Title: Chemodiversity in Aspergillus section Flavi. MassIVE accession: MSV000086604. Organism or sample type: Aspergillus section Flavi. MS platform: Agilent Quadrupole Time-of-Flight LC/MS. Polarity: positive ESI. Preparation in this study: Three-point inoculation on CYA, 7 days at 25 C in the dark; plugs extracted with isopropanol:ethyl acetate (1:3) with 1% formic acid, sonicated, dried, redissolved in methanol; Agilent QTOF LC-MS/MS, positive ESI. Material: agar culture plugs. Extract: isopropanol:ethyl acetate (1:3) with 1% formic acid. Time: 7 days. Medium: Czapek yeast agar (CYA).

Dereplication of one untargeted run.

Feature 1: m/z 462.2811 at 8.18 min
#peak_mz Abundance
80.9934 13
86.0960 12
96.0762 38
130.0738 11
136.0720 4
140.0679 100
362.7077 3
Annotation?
No annotation.

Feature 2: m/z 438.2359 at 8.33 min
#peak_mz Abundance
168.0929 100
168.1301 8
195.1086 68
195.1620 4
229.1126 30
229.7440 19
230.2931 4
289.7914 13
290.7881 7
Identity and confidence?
Not annotated.

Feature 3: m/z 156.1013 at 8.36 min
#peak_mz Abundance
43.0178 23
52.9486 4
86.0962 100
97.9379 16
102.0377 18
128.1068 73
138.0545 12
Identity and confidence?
Composition C8H14NO2+; not identified further. Class: Carboxylic acids and derivatives. Confidence 0.95.
Candidates, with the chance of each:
- N-acetyl-l-leucine, CC(=O)NC(CC(C)C)C(=O)O as [M+H-H2O]+ 27%
- N-Acetyl-allo-isoleucine, CCC(C)C(NC(C)=O)C(=O)O as [M+H-H2O]+ 13%
- 2-methyl-4-(2-methylpropyl)-4H-1,3-oxazol-5-one, CC1=NC(CC(C)C)C(=O)O1 as [M+H]+ 9%
- none of these 51%
Peaks:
- 43.0178 C2H3O+
- 86.0962 C5H12N+ loss of C3H2O2
- 128.1068 C7H14NO+ loss of CO

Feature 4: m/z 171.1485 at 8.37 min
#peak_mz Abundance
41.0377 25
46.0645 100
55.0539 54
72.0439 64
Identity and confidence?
C9H19N2O+; most likely C9H18N2O as [M+H]+. No structure assigned. Class: Organic carbonic acids and derivatives. Confidence 0.99.
Candidates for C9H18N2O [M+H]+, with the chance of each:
- 3-Cyclohexyl-1,1-dimethylurea, CN(C)C(=O)NC1CCCCC1 28%
- none of these 72%
Peaks:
- 41.0377 C3H5+
- 46.0645 C2H8N+
- 55.0539 C4H7+
- 72.0439 C3H6NO+ loss of C6H13N

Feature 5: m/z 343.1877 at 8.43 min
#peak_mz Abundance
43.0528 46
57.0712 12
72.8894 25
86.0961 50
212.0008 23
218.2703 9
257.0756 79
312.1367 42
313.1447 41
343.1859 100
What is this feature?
No confident match or formula.

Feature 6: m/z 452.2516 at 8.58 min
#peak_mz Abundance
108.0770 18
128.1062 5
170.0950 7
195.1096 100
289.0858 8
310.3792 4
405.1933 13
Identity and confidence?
Not annotated.

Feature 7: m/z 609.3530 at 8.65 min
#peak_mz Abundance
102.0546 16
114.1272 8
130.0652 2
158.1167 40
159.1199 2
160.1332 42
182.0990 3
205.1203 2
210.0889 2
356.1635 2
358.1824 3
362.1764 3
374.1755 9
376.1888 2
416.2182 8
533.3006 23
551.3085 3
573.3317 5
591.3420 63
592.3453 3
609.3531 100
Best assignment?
Composition C35H49N2O7+; not identified further. Confidence 0.96.
Peaks:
- 102.0546 C4H8NO2+
- 114.1272 C7H16N+
- 158.1167 C8H16NO2+
- 160.1332 C8H18NO2+
- 374.1755 C24H24NO3+
- 416.2182 C24H32O6+•
- 533.3006 C32H41N2O5+ loss of C3H8O2
- 551.3085 C32H43N2O6+ loss of C3H6O
- 573.3317 C35H45N2O5+ loss of 2 H2O
- 591.3420 C35H47N2O6+ loss of H2O
- 609.3531 C35H49N2O7+ precursor

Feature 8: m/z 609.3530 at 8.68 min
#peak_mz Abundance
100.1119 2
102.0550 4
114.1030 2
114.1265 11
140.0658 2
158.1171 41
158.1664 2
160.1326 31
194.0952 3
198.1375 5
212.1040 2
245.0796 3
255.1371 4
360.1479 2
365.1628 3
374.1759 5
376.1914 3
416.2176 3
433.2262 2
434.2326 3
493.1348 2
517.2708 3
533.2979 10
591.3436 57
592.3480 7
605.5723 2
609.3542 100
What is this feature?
Composition C35H49N2O7+; not identified further. Confidence 0.96.
Peaks:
- 102.0550 C4H8NO2+
- 114.1265 C7H16N+
- 158.1171 C8H16NO2+
- 160.1326 C8H18NO2+
- 194.0952 C14H12N+
- 245.0796 C14H13O4+
- 255.1371 C17H19O2+
- 434.2326 C27H32NO4+
- 533.2979 C32H41N2O5+ loss of C3H8O2
- 591.3436 C35H47N2O6+ loss of H2O
- 609.3542 C35H49N2O7+ precursor

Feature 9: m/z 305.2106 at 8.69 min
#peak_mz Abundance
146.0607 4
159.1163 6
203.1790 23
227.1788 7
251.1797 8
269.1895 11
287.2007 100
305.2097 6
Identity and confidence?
C19H29O3+; most likely C19H28O3 as [M+H]+. No structure assigned. Confidence 0.91.
Peaks:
- 159.1163 C12H15+
- 203.1790 C15H23+
- 227.1788 C17H23+ loss of C2H6O3
- 251.1797 C19H23+ loss of 3 H2O
- 269.1895 C19H25O+ loss of 2 H2O
- 287.2007 C19H27O2+ loss of H2O
- 305.2097 C19H29O3+ precursor

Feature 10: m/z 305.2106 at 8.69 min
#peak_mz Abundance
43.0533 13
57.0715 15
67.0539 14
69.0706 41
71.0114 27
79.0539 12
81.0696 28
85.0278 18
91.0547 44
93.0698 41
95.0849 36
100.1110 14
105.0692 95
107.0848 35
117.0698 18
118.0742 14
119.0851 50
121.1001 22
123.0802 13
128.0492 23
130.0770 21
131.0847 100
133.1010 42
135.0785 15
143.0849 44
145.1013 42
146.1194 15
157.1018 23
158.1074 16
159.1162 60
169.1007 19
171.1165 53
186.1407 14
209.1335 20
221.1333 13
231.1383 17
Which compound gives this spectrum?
Composition C19H29O3+; not identified further. Confidence 1.00.
Peaks:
- 43.0533 C3H7+
- 67.0539 C5H7+
- 69.0706 C5H9+
- 79.0539 C6H7+
- 81.0696 C6H9+
- 85.0278 C4H5O2+
- 91.0547 C7H7+
- 93.0698 C7H9+
- 95.0849 C7H11+
- 105.0692 C8H9+
- 107.0848 C8H11+
- 117.0698 C9H9+
- 119.0851 C9H11+
- 121.1001 C9H13+
- 123.0802 C8H11O+
- 130.0770 C10H10+•
- 131.0847 C10H11+
- 133.1010 C10H13+
- 143.0849 C11H11+
- 145.1013 C11H13+
- 159.1162 C12H15+
- 171.1165 C13H15+
- 186.1407 C14H18+•
- 231.1383 C15H19O2+ loss of C4H10O

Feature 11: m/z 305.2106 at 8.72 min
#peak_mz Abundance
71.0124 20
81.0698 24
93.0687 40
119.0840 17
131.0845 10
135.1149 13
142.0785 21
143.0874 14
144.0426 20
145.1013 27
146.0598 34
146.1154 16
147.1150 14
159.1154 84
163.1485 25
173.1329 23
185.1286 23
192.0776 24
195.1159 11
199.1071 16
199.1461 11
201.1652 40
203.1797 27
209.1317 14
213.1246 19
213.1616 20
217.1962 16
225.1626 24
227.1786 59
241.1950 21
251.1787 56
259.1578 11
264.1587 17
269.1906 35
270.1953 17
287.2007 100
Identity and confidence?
Composition C19H29O3+; not identified further. Confidence 1.00.
Candidates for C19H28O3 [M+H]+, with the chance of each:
- 11-Ketoandrosterone, CC12CC(=O)C3C(CCC4CC(O)CCC43C)C1CCC2=O 26%
- CC12CCC(O)CC1=CCC1C2CCC2(C)C(=O)CC(O)C12 9%
- 3beta-Hydroxy-5alpha-androstane-7,17-dione, CC12CCC3C(C(=O)CC4CC(O)CCC43C)C1CCC2=O 8%
- none of these 57%
Peaks:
- 71.0124 C3H3O2+
- 81.0698 C6H9+
- 93.0687 C7H9+
- 131.0845 C10H11+
- 145.1013 C11H13+
- 159.1154 C12H15+
- 163.1485 C12H19+
- 173.1329 C13H17+
- 192.0776 C11H12O3+•
- 203.1797 C15H23+
- 209.1317 C16H17+ loss of C3H12O3
- 225.1626 C17H21+ loss of C2H8O3
- 227.1786 C17H23+ loss of C2H6O3
- 241.1950 C18H25+ loss of CH2O2 + H2O
- 251.1787 C19H23+ loss of 3 H2O
- 287.2007 C19H27O2+ loss of H2O

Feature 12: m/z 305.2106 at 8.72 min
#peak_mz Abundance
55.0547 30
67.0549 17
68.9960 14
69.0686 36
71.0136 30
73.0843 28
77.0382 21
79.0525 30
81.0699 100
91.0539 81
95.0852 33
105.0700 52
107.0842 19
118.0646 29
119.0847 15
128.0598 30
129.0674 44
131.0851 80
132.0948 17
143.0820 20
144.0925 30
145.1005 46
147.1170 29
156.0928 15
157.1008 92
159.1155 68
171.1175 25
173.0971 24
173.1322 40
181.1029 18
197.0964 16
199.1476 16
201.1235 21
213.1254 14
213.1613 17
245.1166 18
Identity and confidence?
Composition C19H29O3+; not identified further. Confidence 1.00.
Candidates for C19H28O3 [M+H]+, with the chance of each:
- 7a hydroxy dhea, CC12CCC3C(C(O)C=C4CC(O)CCC43C)C1CCC2=O 22%
- CC12CCC3C(CCC4CC(O)CCC43C)C1C1OC1C2=O 3%
- none of these 75%
Peaks:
- 55.0547 C4H7+
- 67.0549 C5H7+
- 68.9960 C3HO2+
- 71.0136 C3H3O2+
- 77.0382 C6H5+
- 81.0699 C6H9+
- 91.0539 C7H7+
- 95.0852 C7H11+
- 105.0700 C8H9+
- 119.0847 C9H11+
- 131.0851 C10H11+
- 144.0925 C11H12+•
- 145.1005 C11H13+
- 147.1170 C11H15+
- 156.0928 C12H12+•
- 157.1008 C12H13+
- 159.1155 C12H15+
- 173.1322 C13H17+
- 199.1476 C15H19+

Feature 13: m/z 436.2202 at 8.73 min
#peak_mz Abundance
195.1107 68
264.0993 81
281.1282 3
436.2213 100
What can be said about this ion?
Unknown.

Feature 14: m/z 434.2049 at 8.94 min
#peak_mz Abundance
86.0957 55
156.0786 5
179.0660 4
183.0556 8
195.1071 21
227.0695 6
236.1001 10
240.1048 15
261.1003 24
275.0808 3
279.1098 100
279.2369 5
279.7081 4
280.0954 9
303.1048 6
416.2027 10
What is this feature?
Unknown.

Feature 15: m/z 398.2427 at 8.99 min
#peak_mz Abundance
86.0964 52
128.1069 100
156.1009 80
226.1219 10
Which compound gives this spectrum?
C23H32N3O3+; most likely C23H31N3O3 as [M+H]+. No structure assigned. Confidence 0.96.
Peaks:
- 86.0964 C5H12N+
- 128.1069 C7H14NO+
- 156.1009 C8H14NO2+
- 226.1219 C15H16NO+

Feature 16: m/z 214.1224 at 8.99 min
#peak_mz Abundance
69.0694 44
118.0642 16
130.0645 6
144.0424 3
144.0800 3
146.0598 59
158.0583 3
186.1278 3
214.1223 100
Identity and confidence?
C14H16NO+; most likely C14H15NO as [M+H]+. No structure assigned. Class: Indoles and derivatives. Confidence 0.96.
Candidates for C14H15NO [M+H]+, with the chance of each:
- 6-(3-methylbut-2-enyl)-1H-indole-3-carbaldehyde, CC(C)=CCc1ccc2c(C=O)c[nH]c2c1 24%
- 2-(2-methyl-3-en-2-yl)-1H-indole-3-carbaldehyde, C=CC(C)(C)c1[nH]c2ccccc2c1C=O 13%
- 3-(2-methylbut-3-en-2-yl)-1H-indole-5-carbaldehyde, C=CC(C)(C)c1c[nH]c2ccc(C=O)cc12 4%
- none of these 59%
Peaks:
- 69.0694 C5H9+
- 118.0642 C8H8N+ loss of C6H8O
- 130.0645 C9H8N+ loss of C5H8O
- 144.0800 C10H10N+ loss of C4H6O
- 146.0598 C9H8NO+ loss of C5H8
- 186.1278 C13H16N+ loss of CO
- 214.1223 C14H16NO+ precursor

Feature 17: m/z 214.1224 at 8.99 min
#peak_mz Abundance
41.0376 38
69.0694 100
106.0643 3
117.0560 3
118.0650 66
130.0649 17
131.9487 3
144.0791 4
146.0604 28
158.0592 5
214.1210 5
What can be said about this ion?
C14H16NO+; most likely C14H15NO as [M+H]+. No structure assigned. Class: Indoles and derivatives. Confidence 0.98.
Candidates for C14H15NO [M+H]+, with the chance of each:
- 6-(3-methylbut-2-enyl)-1H-indole-3-carbaldehyde, CC(C)=CCc1ccc2c(C=O)c[nH]c2c1 24%
- 2-(2-methyl-3-en-2-yl)-1H-indole-3-carbaldehyde, C=CC(C)(C)c1[nH]c2ccccc2c1C=O 13%
- 3-(2-methylbut-3-en-2-yl)-1H-indole-5-carbaldehyde, C=CC(C)(C)c1c[nH]c2ccc(C=O)cc12 4%
- none of these 59%
Peaks:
- 41.0376 C3H5+
- 69.0694 C5H9+
- 118.0650 C8H8N+ loss of C6H8O
- 130.0649 C9H8N+ loss of C5H8O
- 146.0604 C9H8NO+ loss of C5H8
- 158.0592 C10H8NO+ loss of C4H8
- 214.1210 C14H16NO+ precursor

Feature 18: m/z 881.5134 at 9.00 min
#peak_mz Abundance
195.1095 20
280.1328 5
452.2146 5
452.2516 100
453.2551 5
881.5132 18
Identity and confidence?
No confident match or formula.
